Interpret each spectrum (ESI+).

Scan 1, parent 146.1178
146.1178 999 "C7H16NO2+ (precursor)"
87.0441 816 "C4H7O2+ loss of C3H9N"
60.0812 419 "C3H10N+ loss of C4H6O2"
84.0445 178 "C4H6NO+ loss of C3H10O"
84.0809 160 "C5H10N+ loss of C2H6O2"
130.0866 68 "C6H12NO2+ loss of CH4"
130.0502 53
102.0550 53 "C4H8NO2+ loss of C3H8"
88.0474 40
61.0845 17
Annotation?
The ion is C7H16NO2+. Confidence 1.00. Retention time: 0.3 min.

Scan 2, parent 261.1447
86.0965 999 "C5H12N+"
148.0606 222 "C5H10NO4+"
261.1444 111 "C11H21N2O5+ (precursor)"
84.0809 109 "C5H10N+"
87.0998 58
130.0502 51 "C5H8NO3+"
130.0865 48 "C6H12NO2+"
215.1391 42 "C10H19N2O3+ loss of CH2O2"
69.0702 26 "C5H9+"
84.0445 25 "C4H6NO+"
72.0810 23 "C4H10N+"
243.1340 23 "C11H19N2O4+ loss of H2O"
219.1340 23
102.0551 21 "C4H8NO2+"
129.1024 20 "C6H13N2O+"
What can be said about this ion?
[M+H]+ of Leu-Glu (C11H20N2O5); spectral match. C(=O)(O)C(CCC(=O)O)NC(=O)C(N)CC(C)C Isomers are not excluded. Compound class: Organic acids and derivatives / Carboxylic acids and derivatives. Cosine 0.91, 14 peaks. Retention time: 0.4 min.

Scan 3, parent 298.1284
280.1180 999 "C14H18NO5+ loss of H2O"
234.1125 964 "C13H16NO3+ loss of CH2O2 + H2O"
120.0810 544 "C8H10N+"
262.1074 505 "C14H16NO4+ loss of 2 H2O"
132.0811 250 "C9H10N+"
131.0580 222
166.0864 175 "C9H12NO2+"
252.1230 171 "C13H18NO4+ loss of CH2O2"
235.1160 168
281.1215 166
144.0810 150 "C10H10N+"
216.1019 140 "C13H14NO2+ loss of CH6O4"
91.0542 133 "C7H7+"
198.0918 122 "C13H12NO+"
85.0285 121 "C4H5O2+"
162.0913 109 "C10H12NO+"
156.0809 104 "C11H10N+"
87.0315 99
Identity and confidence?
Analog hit: a known compound | O=CC(NC(Cc1ccccc1)C(=O)O)C(O)C(O)C(O)CO | [M+H]+ | delta -30.0106 | -CH2O. Likely C14H19NO6, observed as [M+H]+. The link is tentative. Retention time: 0.5 min.

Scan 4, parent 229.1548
74.0603 999 "C3H8NO+"
129.1025 334 "C6H13N2O+"
84.0809 310 "C5H10N+"
132.1022 279 "C6H14NO2+ loss of C5H7NO"
86.0965 270 "C5H12N+"
130.0866 175 "C6H12NO2+ loss of C5H9NO"
187.1445 166 "C9H19N2O2+ loss of C2H2O"
147.1130 123 "C6H15N2O2+ loss of C5H6O"
185.0924 114 "C8H13N2O3+ loss of C3H8"
186.1129 97 "C9H16NO3+ loss of C2H5N"
56.0500 85 "C3H6N+"
70.0654 70 "C4H8N+"
215.1391 57 "C10H19N2O3+ loss of CH2"
85.0649 55 "C5H9O+"
57.0703 50 "C4H9+"
115.0504 34
58.0656 30
71.0688 30
Which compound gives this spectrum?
The ion is C11H21N2O3+. Class: Carboxylic acids and derivatives. Confidence 0.98. Retention time: 0.6 min.

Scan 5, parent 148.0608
84.0445 999 "C4H6NO+ loss of CH2O2 + H2O"
102.0551 339 "C4H8NO2+ loss of CH2O2"
130.0502 294 "C5H8NO3+ loss of H2O"
84.0809 155
148.0607 69 "C5H10NO4+ (precursor)"
130.0866 66
85.0478 52
87.0441 37
88.0394 37
56.0500 32 "C3H6N+ loss of C2H4O4"
85.0285 26 "C4H5O2+ loss of CH5NO2"
131.0536 21
Best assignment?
Neutral formula C5H9NO4 ([M+H]+); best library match glutamic acid, SMILES C(N)(CCC(=O)O)C(=O)O. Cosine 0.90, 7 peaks. Retention time: 0.6 min.

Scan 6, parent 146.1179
84.0445 999 "C4H6NO+ loss of C3H10O"
146.1179 730 "C7H16NO2+ (precursor)"
87.0442 491 "C4H7O2+ loss of C3H9N"
84.0809 387 "C5H10N+ loss of C2H6O2"
130.0502 353
102.0551 333 "C4H8NO2+ loss of C3H8"
60.0813 310 "C3H10N+ loss of C4H6O2"
127.0757 290
130.0866 187 "C6H12NO2+ loss of CH4"
85.0285 160
81.0701 113 "C6H9+ loss of CH7NO2"
128.0789 112
72.0811 58 "C4H10N+ loss of C3H6O2"
100.1121 50 "C6H14N+ loss of CH2O2"
88.0394 44 "C3H6NO2+ loss of C4H10"
82.0734 36
109.0650 31
99.0805 30
Identity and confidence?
The ion is C7H16NO2+. Confidence 1.00. Retention time: 0.7 min.

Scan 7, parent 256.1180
256.1180 999 "C12H18NO5+ (precursor)"
127.0393 246 "C6H7O3+"
126.0552 238 "C6H8NO2+"
210.1128 208 "C11H16NO3+ loss of CH2O2"
167.0858 139
85.0649 111 "C5H9O+"
84.0809 103 "C5H10N+"
130.0503 79 "C5H8NO3+"
89.0598 79 "C4H9O2+"
70.0655 68 "C4H8N+"
179.1180 56
239.1491 51
86.0966 46 "C5H12N+"
133.0864 45 "C6H13O3+"
170.1176 45 "C9H16NO2+ loss of C3H2O3"
225.1233 39
130.0864 36 "C6H12NO2+"
113.0712 35
Annotation?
Tentative composition C12H18NO5+. Confidence 0.81. Retention time: 0.7 min.

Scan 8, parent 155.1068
97.0649 999 "C6H9O+ loss of C3H6O"
97.0285 782 "C5H5O2+ loss of C4H10"
155.1068 759 "C9H15O2+ (precursor)"
113.9639 721
99.0441 463 "C5H7O2+ loss of C4H8"
95.0856 403 "C7H11+ loss of C2H4O2"
110.0715 388
95.0491 373 "C6H7O+ loss of C3H8O"
109.0650 366 "C7H9O+ loss of C2H6O"
138.0190 340
81.0700 330 "C6H9+ loss of C3H6O2"
72.9374 318
93.0699 258 "C7H9+ loss of C2H6O2"
113.0963 249 "C7H13O+ loss of C2H2O"
137.0237 218
109.1013 189 "C8H13+ loss of CH2O2"
71.0494 184 "C4H7O+ loss of C5H8O"
111.0442 182 "C6H7O2+ loss of C3H8"
Best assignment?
Likely formula C9H14O2 ([M+H]+, ion C9H15O2+). Confidence 0.95. Retention time: 0.7 min.

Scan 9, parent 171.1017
111.0806 999 "C7H11O+ loss of C2H4O2"
153.0912 757 "C9H13O2+ loss of H2O"
130.9668 604
148.9772 604
100.1122 428
109.0650 409 "C7H9O+ loss of C2H6O2"
81.0701 381 "C6H9+ loss of C3H6O3"
111.0442 365 "C6H7O2+ loss of C3H8O"
137.0601 340 "C8H9O2+ loss of CH6O"
97.0649 300 "C6H9O+ loss of C3H6O2"
95.0492 273 "C6H7O+ loss of C3H8O2"
127.0757 230 "C7H11O2+ loss of C2H4O"
125.0599 228 "C7H9O2+ loss of C2H6O"
107.0857 228 "C8H11+ loss of CH2O2 + H2O"
93.0700 214 "C7H9+ loss of C2H6O3"
98.9842 203
126.0916 202
71.0495 197 "C4H7O+"
Identity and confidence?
Likely formula C9H14O3 ([M+H]+, ion C9H15O3+). Confidence 0.94. Retention time: 0.7 min.
Ranked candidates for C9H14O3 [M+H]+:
- 4-hydroxybut-2-enyl 2-methylbut-2-enoate, CC=C(C)C(=O)OCC=CCO (0.12)
- 4-hydroxybut-2-enyl 3-methylbut-2-enoate, CC(C)=CC(=O)OCC=CCO (0.05)
- something else (0.83)

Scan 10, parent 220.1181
185.0812 999 "C9H13O4+ loss of H2O + NH3"
167.0704 396 "C9H11O3+ loss of 2 H2O + NH3"
143.0706 369 "C7H11O3+ loss of C2H7NO2"
141.0914 262 "C8H13O2+ loss of CH5NO3"
121.0650 253 "C8H9O+ loss of CH9NO4"
149.0598 251 "C9H9O2+ loss of H9NO3"
125.0600 183 "C7H9O2+ loss of C2H9NO3"
139.0757 181 "C8H11O2+ loss of CH7NO3"
203.0919 134 "C9H15O5+ loss of NH3"
186.0845 113
85.0285 94 "C4H5O2+"
109.0650 89 "C7H9O+"
97.0649 79 "C6H9O+"
101.0234 78 "C4H5O3+"
107.0492 78 "C7H7O+"
123.0806 76 "C8H11O+ loss of CH7NO4"
176.1074 62
141.0550 59 "C7H9O3+ loss of C2H9NO2"
Identity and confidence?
The ion is C9H18NO5+. Confidence 1.00. Retention time: 0.7 min.

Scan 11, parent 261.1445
86.0965 999 "C5H12N+"
132.1022 999 "C6H14NO2+"
197.1290 949 "C10H17N2O2+ loss of CH2O2 + H2O"
243.1340 770 "C11H19N2O4+ loss of H2O"
84.0445 695 "C4H6NO+"
102.0551 185 "C4H8NO2+"
127.0756 127 "C7H11O2+"
101.0711 119 "C4H9N2O+"
129.0660 114 "C5H9N2O2+"
233.0920 96
198.1327 93
141.0662 87 "C6H9N2O2+"
130.0502 87 "C5H8NO3+"
244.1376 85
225.1233 81 "C11H17N2O3+ loss of 2 H2O"
133.1054 78
199.0971 68 "C10H15O4+ loss of CH6N2O"
84.0809 65 "C5H10N+"
Which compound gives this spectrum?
Likely formula C11H20N2O5 ([M+H]+, ion C11H21N2O5+). Class: Carboxylic acids and derivatives. Confidence 0.96. Retention time: 0.8 min.
Ranked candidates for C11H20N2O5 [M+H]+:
- glutamylisoleucine, CCC(C)C(NC(=O)C(N)CCC(=O)O)C(=O)O (0.43)
- Glu-Leu, CC(C)CC(NC(=O)C(N)CCC(=O)O)C(=O)O (0.03)
- gamma-Glu-Ile, CCC(C)C(NC(=O)CCC(N)C(=O)O)C(=O)O (0.03)
- something else (0.51)

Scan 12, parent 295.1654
295.1653 999 "C15H23N2O4+ (precursor)"
130.0867 352 "C6H12NO2+"
84.0809 297 "C5H10N+"
96.0444 91 "C5H6NO+"
86.0966 71 "C5H12N+"
200.1286 53 "C10H18NO3+ loss of C5H5NO"
124.0760 47 "C7H10NO+"
225.1235 40 "C11H17N2O3+ loss of C4H6O"
88.0757 35 "C4H10NO+"
138.1280 35 "C9H16N+"
85.0649 33 "C5H9O+"
137.0462 30
71.0494 29 "C4H7O+"
97.0648 28 "C6H9O+"
251.1139 25
83.0493 23 "C5H7O+"
72.0811 23 "C4H10N+"
131.0901 22
Which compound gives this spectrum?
The ion is C15H23N2O4+. Class: Carboxylic acids and derivatives. Confidence 0.92. Retention time: 0.8 min.

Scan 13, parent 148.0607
84.0445 999 "C4H6NO+ loss of CH2O2 + H2O"
102.0551 317 "C4H8NO2+ loss of CH2O2"
130.0502 291 "C5H8NO3+ loss of H2O"
84.0809 124
148.0607 73 "C5H10NO4+ (precursor)"
130.0866 62
85.0479 52
105.0336 36
88.0393 34
130.9668 30
56.0500 29 "C3H6N+ loss of C2H4O4"
105.9632 25
Best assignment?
glutamic acid, C5H9NO4, [M+H]+, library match (level 2). SMILES NC(CCC(=O)O)C(=O)O. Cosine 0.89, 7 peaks. Retention time: 0.8 min.

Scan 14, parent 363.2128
309.1808 999 "C16H25N2O4+ loss of 3 H2O"
200.1286 607 "C10H18NO3+"
164.1072 461 "C10H14NO+"
86.0965 340 "C5H12N+"
310.1843 203
345.2023 160 "C16H29N2O6+ loss of H2O"
166.1229 152 "C10H16NO+"
96.0444 151 "C5H6NO+"
84.0810 93 "C5H10N+"
263.1757 76 "C15H23N2O2+"
70.0656 73 "C4H8N+"
72.0812 72 "C4H10N+"
218.1392 68 "C10H20NO4+"
182.1181 67 "C10H16NO2+"
181.0501 64 "C9H9O4+"
311.1605 64 "C15H23N2O5+ loss of CH8O2"
327.1919 57 "C16H27N2O5+ loss of 2 H2O"
130.0867 57 "C6H12NO2+"
Which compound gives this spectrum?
Likely formula C16H30N2O7 ([M+H]+, ion C16H31N2O7+). Confidence 0.96. Retention time: 0.9 min.

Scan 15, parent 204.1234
141.0914 999 "C8H13O2+ loss of CH5NO2"
169.0861 839 "C9H13O3+ loss of H2O + NH3"
81.0701 382 "C6H9+"
109.0650 376 "C7H9O+ loss of C2H9NO3"
187.0970 346 "C9H15O4+ loss of NH3"
127.0757 274 "C7H11O2+ loss of C2H7NO2"
99.0805 221 "C6H11O+"
123.0807 168 "C8H11O+ loss of CH7NO3"
151.0756 127 "C9H11O2+ loss of 2 H2O + NH3"
142.0947 89
170.0895 88
95.0856 74 "C7H11+"
97.0649 74 "C6H9O+"
143.1070 70 "C8H15O2+ loss of CH3NO2"
125.0964 63 "C8H13O+ loss of CH5NO3"
113.0963 52 "C7H13O+ loss of C2H5NO3"
178.0502 50
125.0600 41 "C7H9O2+ loss of C2H9NO2"
Best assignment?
Likely formula C9H14O4 ([M+NH4]+, ion C9H18NO4+). Confidence 0.92. Retention time: 0.9 min.

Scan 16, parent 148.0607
84.0445 999 "C4H6NO+ loss of CH2O2 + H2O"
130.0502 313 "C5H8NO3+ loss of H2O"
102.0550 310 "C4H8NO2+ loss of CH2O2"
84.0809 144
148.0607 69 "C5H10NO4+ (precursor)"
130.0867 63
105.0336 60
130.9668 42
85.0479 41
87.0442 39
105.9631 34
88.0394 33
121.0650 27
56.0500 25 "C3H6N+ loss of C2H4O4"
85.0286 24 "C4H5O2+ loss of CH5NO2"
131.0535 23
131.0858 21
Which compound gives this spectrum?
[M+H]+, C5H9NO4, NC(CCC(=O)O)C(=O)O, glutamic acid [level 2]. Compound class: Organic acids and derivatives / Carboxylic acids and derivatives. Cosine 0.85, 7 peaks. Retention time: 1.0 min.

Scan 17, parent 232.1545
86.0965 999
97.0649 544 "C6H9O+"
72.0811 432
95.0492 318 "C6H7O+"
153.0912 266 "C9H13O2+ loss of C2H9NO2"
215.0914 229
199.0970 208
169.0859 196 "C9H13O3+ loss of C2H9NO"
74.0603 187
186.0222 187
109.0650 169 "C7H9O+"
197.0811 162
141.0914 157 "C8H13O2+ loss of C3H9NO2"
123.0806 155 "C8H11O+"
151.0755 155 "C9H11O2+ loss of C2H11NO2"
132.1021 150
111.0806 134 "C7H11O+"
98.0682 133
Identity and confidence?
The ion is C11H22NO4+. Confidence 0.95. Retention time: 1.0 min.

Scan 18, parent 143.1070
71.0495 999 "C4H7O+ loss of C4H8O"
107.0856 627 "C8H11+ loss of 2 H2O"
85.0649 566 "C5H9O+ loss of C3H6O"
125.0964 419 "C8H13O+ loss of H2O"
97.1012 243 "C7H13+ loss of CH2O2"
143.1069 173 "C8H15O2+ (precursor)"
55.0547 158 "C4H7+ loss of C4H8O2"
73.0651 154 "C4H9O+ loss of C4H6O"
83.0857 138 "C6H11+ loss of C2H4O2"
57.0704 118 "C4H9+ loss of C4H6O2"
83.0493 103 "C5H7O+ loss of C3H8O"
69.0338 94 "C4H5O+ loss of C4H10O"
84.9598 68
108.0890 63
81.0700 56 "C6H9+ loss of C2H6O2"
126.0997 48
79.0544 48 "C6H7+ loss of C2H8O2"
67.0546 47 "C5H7+ loss of C3H8O2"
What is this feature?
The ion is C8H15O2+. Confidence 1.00. Retention time: 1.0 min.

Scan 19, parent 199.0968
95.0492 999 "C6H7O+"
135.0807 667 "C9H11O+ loss of CH2O2 + H2O"
140.0472 615 "C7H8O3+•"
153.0912 559 "C9H13O2+ loss of CH2O2"
128.9511 517
155.0704 502 "C8H11O3+ loss of C2H4O"
154.0865 439
85.0285 420 "C4H5O2+"
93.0700 312 "C7H9+"
109.0650 309 "C7H9O+ loss of C3H6O3"
199.0956 307 "C10H15O4+ (precursor)"
107.0857 293 "C8H11+ loss of C2H4O4"
123.0443 273 "C7H7O2+ loss of C3H8O2"
111.0807 251 "C7H11O+ loss of C3H4O3"
99.0805 248 "C6H11O+"
139.0757 247 "C8H11O2+ loss of C2H4O2"
181.0861 236 "C10H13O3+ loss of H2O"
163.0754 209 "C10H11O2+ loss of 2 H2O"
Annotation?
Level 4: C10H15O4+. Co-elutes with scan 17, which gives this ion as a fragment: possibly formed in the source. Retention time: 1.1 min.

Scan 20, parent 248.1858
167.1068 999 "C10H15O2+ loss of C2H11NO2"
85.0649 510 "C5H9O+"
185.1176 329 "C10H17O3+ loss of C2H9NO"
160.0758 266
121.1013 263 "C9H13+"
203.1185 252
120.0810 236
109.0650 212 "C7H9O+"
197.1176 202
149.0963 181 "C10H13O+ loss of C2H13NO3"
224.9268 174
81.0701 161 "C6H9+"
111.0806 154 "C7H11O+"
188.0710 151
107.0857 149 "C8H11+"
215.1280 147
139.1121 142 "C9H15O+"
95.0855 128 "C7H11+"
Which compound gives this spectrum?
The ion is C12H26NO4+. Confidence 0.96. Retention time: 1.1 min.

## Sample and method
Organism or sample type: Homo sapiens
MS platform: Q Exactive
Study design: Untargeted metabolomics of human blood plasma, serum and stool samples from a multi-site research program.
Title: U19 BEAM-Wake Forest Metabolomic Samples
